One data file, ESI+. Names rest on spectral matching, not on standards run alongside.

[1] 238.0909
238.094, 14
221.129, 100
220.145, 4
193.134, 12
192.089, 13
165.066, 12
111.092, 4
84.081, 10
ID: Unknown. Energy setting: 30.

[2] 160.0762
160.076, 100 precursor
143.061, 1
142.066, 1 C10H8N+
133.085, 1
132.081, 14 C9H10N+
132.056, 1
131.074, 1
131.068, 1
130.065, 4 C9H8N+
118.065, 2 C8H8N+
117.058, 1
116.050, 1 C8H6N+
115.095, 1
115.054, 2 C9H7+
114.128, 1
105.070, 1 C8H9+
91.054, 1 C7H7+
87.100, 1
86.097, 1
73.084, 1
72.081, 1
61.011, 1
60.045, 1 C2H6NO+
ID: The ion is C10H10NO+. (p = 1.00). Energy setting: 50.

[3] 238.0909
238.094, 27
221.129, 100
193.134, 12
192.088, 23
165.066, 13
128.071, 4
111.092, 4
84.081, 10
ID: No confident match or formula. Energy setting: 30.

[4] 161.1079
161.108, 100 precursor
144.081, 6 C10H10N+
134.898, 1
120.081, 11 C8H10N+
119.061, 1 C7H7N2+
117.048, 1
116.071, 3
113.071, 2
96.870, 1
94.029, 1
72.081, 1 C4H10N+
72.000, 1
44.050, 1 C2H6N+
ID: The ion is C10H13N2+. (p = 0.91). Energy setting: 20.

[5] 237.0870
237.088, 8 precursor
220.061, 18 C11H10NO4+
219.113, 8
209.141, 7
202.050, 32 C11H8NO3+
194.129, 7
192.103, 9
192.066, 88 C10H10NO3+
191.118, 27
191.082, 6 C10H11N2O2+
178.087, 19
174.092, 6
174.055, 67 C10H8NO2+
166.061, 6
164.071, 17 C9H10NO2+
163.087, 8 C9H11N2O+
150.055, 30 C8H8NO2+
146.060, 62 C9H8NO+
140.069, 22
138.053, 29
136.076, 100 C8H10NO+
132.081, 19
120.081, 45
120.045, 9 C7H6NO+
118.066, 5 C8H8N+
110.072, 10
99.008, 6 C4H3O3+
94.065, 40 C6H8N+
86.097, 8
74.024, 5 C2H4NO2+
72.081, 7
70.065, 8 C4H8N+
ID: Formula C11H12N2O4, ion [M+H]+. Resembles Formylkynurenine (NC(CC(=O)c1ccccc1NC=O)C(=O)O) but not peak for peak; possibly an isomer. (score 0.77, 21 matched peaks). Energy setting: 30.

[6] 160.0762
160.076, 100 precursor
143.074, 1
143.061, 4
142.065, 2 C10H8N+
132.081, 17 C9H10N+
131.074, 2
130.066, 5 C9H8N+
118.065, 3 C8H8N+
117.058, 1
115.095, 1
115.055, 2 C9H7+
114.128, 1
105.070, 1 C8H9+
91.055, 1 C7H7+
87.100, 1
86.097, 1
73.084, 1
72.081, 1
ID: The ion is C10H10NO+. (p = 1.00). Energy setting: 50.

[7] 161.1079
161.108, 100 precursor
144.081, 5 C10H10N+
133.084, 1
133.076, 2 C8H9N2+
120.081, 5 C8H10N+
119.061, 1 C7H7N2+
116.071, 2
113.071, 2
100.094, 1
94.029, 1
72.081, 1 C4H10N+
50.018, 1
50.016, 1
44.050, 1 C2H6N+
ID: The ion is C10H13N2+. (p = 0.91). Energy setting: 20.

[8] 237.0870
237.087, 8 precursor
220.109, 6
220.061, 21 C11H10NO4+
219.113, 7
209.140, 11
202.050, 33 C11H8NO3+
194.129, 16
192.066, 79 C10H10NO3+
191.118, 8
191.082, 14 C10H11N2O2+
178.087, 6
174.055, 62 C10H8NO2+
167.082, 23
166.062, 8
164.119, 6
164.071, 16 C9H10NO2+
163.087, 7 C9H11N2O+
150.055, 27 C8H8NO2+
149.071, 10
146.060, 65 C9H8NO+
140.069, 33
138.053, 39
136.076, 100 C8H10NO+
129.103, 5
120.081, 24
120.045, 8 C7H6NO+
118.066, 5 C8H8N+
112.087, 5
110.072, 18
99.008, 6 C4H3O3+
94.065, 35 C6H8N+
86.097, 18
84.081, 8 C5H10N+
72.081, 14
71.086, 7
70.065, 17 C4H8N+
ID: Level 3: C11H12N2O4 | [M+H]+ | Formylkynurenine or isomer | NC(CC(=O)c1ccccc1NC=O)C(=O)O. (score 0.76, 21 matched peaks). Energy setting: 30.

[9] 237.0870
237.088, 4 precursor
220.061, 16 C11H10NO4+
202.050, 33 C11H8NO3+
192.066, 89 C10H10NO3+
174.055, 69 C10H8NO2+
164.071, 16 C9H10NO2+
163.087, 5 C9H11N2O+
150.055, 29 C8H8NO2+
146.060, 56 C9H8NO+
136.076, 100 C8H10NO+
120.081, 70
120.045, 7 C7H6NO+
99.008, 5 C4H3O3+
94.065, 39 C6H8N+
ID: Formylkynurenine, C11H12N2O4, [M+H]+, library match (level 2). SMILES NC(CC(=O)c1ccccc1NC=O)C(=O)O. Energy setting: 30.

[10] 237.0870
237.088, 8 precursor
220.061, 18 C11H10NO4+
219.114, 7
209.140, 6
202.051, 36 C11H8NO3+
194.129, 7
192.103, 6
192.066, 85 C10H10NO3+
191.118, 15
191.082, 9 C10H11N2O2+
178.087, 11
174.055, 63 C10H8NO2+
167.082, 4
166.062, 6
164.071, 17 C9H10NO2+
163.087, 6 C9H11N2O+
150.055, 26 C8H8NO2+
146.061, 62 C9H8NO+
140.069, 23
138.053, 33
136.076, 100 C8H10NO+
132.081, 12
120.081, 31
120.045, 7 C7H6NO+
118.065, 4 C8H8N+
110.072, 10
99.008, 4 C4H3O3+
94.065, 39 C6H8N+
86.097, 9
84.081, 4 C5H10N+
74.024, 4 C2H4NO2+
72.081, 9
70.065, 10 C4H8N+
ID: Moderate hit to Formylkynurenine, NC(CC(=O)c1ccccc1NC=O)C(=O)O; C11H12N2O4 as [M+H]+. The formula is firmer than the structure. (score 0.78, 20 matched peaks). Energy setting: 30.

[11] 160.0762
160.076, 100 precursor
143.074, 1
143.061, 2
142.066, 2 C10H8N+
133.085, 1
132.081, 15 C9H10N+
132.056, 1
131.075, 1
131.068, 1
130.066, 5 C9H8N+
118.065, 3 C8H8N+
117.058, 1
116.050, 1 C8H6N+
115.095, 2
115.055, 2 C9H7+
114.128, 1
97.084, 1
91.055, 1 C7H7+
87.100, 1
86.097, 1
73.084, 1
72.081, 1
60.045, 1 C2H6NO+
ID: The ion is C10H10NO+. (p = 1.00). Energy setting: 50.

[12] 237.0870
237.088, 8 precursor
220.061, 19 C11H10NO4+
219.114, 7
209.140, 10
202.050, 31 C11H8NO3+
194.129, 10
192.066, 79 C10H10NO3+
191.119, 8
191.082, 13 C10H11N2O2+
178.087, 7
174.055, 62 C10H8NO2+
167.082, 9
166.061, 6
164.071, 14 C9H10NO2+
163.087, 7 C9H11N2O+
150.055, 27 C8H8NO2+
148.040, 5 C8H6NO2+
146.060, 61 C9H8NO+
140.069, 24
138.053, 33
136.076, 100 C8H10NO+
132.081, 6
120.081, 28
120.045, 7 C7H6NO+
118.066, 5 C8H8N+
110.072, 11
99.008, 6 C4H3O3+
94.065, 33 C6H8N+
86.097, 12
84.081, 6 C5H10N+
72.081, 8
70.065, 10 C4H8N+
ID: Formula C11H12N2O4, ion [M+H]+. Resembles Formylkynurenine (NC(CC(=O)c1ccccc1NC=O)C(=O)O) but not peak for peak; possibly an isomer. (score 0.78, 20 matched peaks). Energy setting: 30.

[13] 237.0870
237.088, 4 precursor
220.061, 13 C11H10NO4+
202.050, 31 C11H8NO3+
192.066, 86 C10H10NO3+
174.055, 65 C10H8NO2+
164.071, 16 C9H10NO2+
163.087, 6 C9H11N2O+
150.055, 26 C8H8NO2+
146.060, 53 C9H8NO+
136.076, 100 C8H10NO+
120.081, 28
120.045, 7 C7H6NO+
99.008, 5 C4H3O3+
94.065, 37 C6H8N+
ID: Putatively Formylkynurenine (C11H12N2O4, [M+H]+): NC(CC(=O)c1ccccc1NC=O)C(=O)O A positional isomer or stereoisomer could give the same spectrum. Energy setting: 30.

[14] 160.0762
160.076, 100 precursor
143.061, 1
142.065, 1 C10H8N+
132.081, 14 C9H10N+
132.056, 1
131.075, 1
131.068, 2
130.066, 5 C9H8N+
118.065, 2 C8H8N+
117.058, 1
115.095, 1
115.054, 2 C9H7+
114.128, 1
114.092, 1
112.076, 1
105.070, 1 C8H9+
91.055, 1 C7H7+
87.100, 1
73.084, 1
72.081, 1
61.011, 1
ID: The ion is C10H10NO+. (p = 1.00). Energy setting: 50.

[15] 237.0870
237.088, 5 precursor
220.061, 15 C11H10NO4+
202.050, 32 C11H8NO3+
192.066, 88 C10H10NO3+
174.055, 66 C10H8NO2+
164.071, 17 C9H10NO2+
163.087, 7 C9H11N2O+
150.055, 29 C8H8NO2+
146.060, 52 C9H8NO+
136.076, 100 C8H10NO+
120.045, 8 C7H6NO+
118.065, 4 C8H8N+
99.008, 5 C4H3O3+
94.065, 35 C6H8N+
ID: Putatively Formylkynurenine (C11H12N2O4, [M+H]+): NC(CC(=O)c1ccccc1NC=O)C(=O)O. Energy setting: 30.

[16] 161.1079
161.108, 100 precursor
150.126, 1
146.084, 1
144.081, 5 C10H10N+
134.097, 1 C9H12N+
133.077, 1 C8H9N2+
129.092, 1
120.081, 13 C8H10N+
116.071, 3
113.071, 1
80.061, 1
80.050, 1 C5H6N+
78.010, 1
69.074, 1
44.050, 1 C2H6N+
ID: The ion is C10H13N2+. (p = 0.91). Energy setting: 20.

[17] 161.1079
161.108, 100 precursor
144.081, 6 C10H10N+
143.082, 1
133.076, 1 C8H9N2+
126.130, 1
120.081, 2 C8H10N+
116.071, 2
113.071, 2
94.029, 1
72.081, 2 C4H10N+
ID: The ion is C10H13N2+. (p = 0.92). Energy setting: 20.

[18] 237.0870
237.088, 5 precursor
220.061, 15 C11H10NO4+
202.050, 34 C11H8NO3+
192.066, 89 C10H10NO3+
174.055, 71 C10H8NO2+
164.071, 18 C9H10NO2+
163.087, 6 C9H11N2O+
150.055, 28 C8H8NO2+
146.060, 57 C9H8NO+
136.076, 100 C8H10NO+
120.081, 12
120.045, 7 C7H6NO+
118.065, 4 C8H8N+
99.008, 7 C4H3O3+
94.065, 38 C6H8N+
ID: Level 2: Formylkynurenine | C11H12N2O4 | [M+H]+ | NC(CC(=O)c1ccccc1NC=O)C(=O)O. Energy setting: 30.

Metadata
Source: Bacteroides uniformis
Mass spectrometer: Thermo Orbitrap Exploris 480
Sample: material: culture supernatant; strain: strain A1; medium: tryptic soy broth; chromatography: Reversed phase; CORTECS UPLC T3 (50 x 2.1mm, 1.6um); sample source: Human gut bacteria; condition: MECFS
Dataset: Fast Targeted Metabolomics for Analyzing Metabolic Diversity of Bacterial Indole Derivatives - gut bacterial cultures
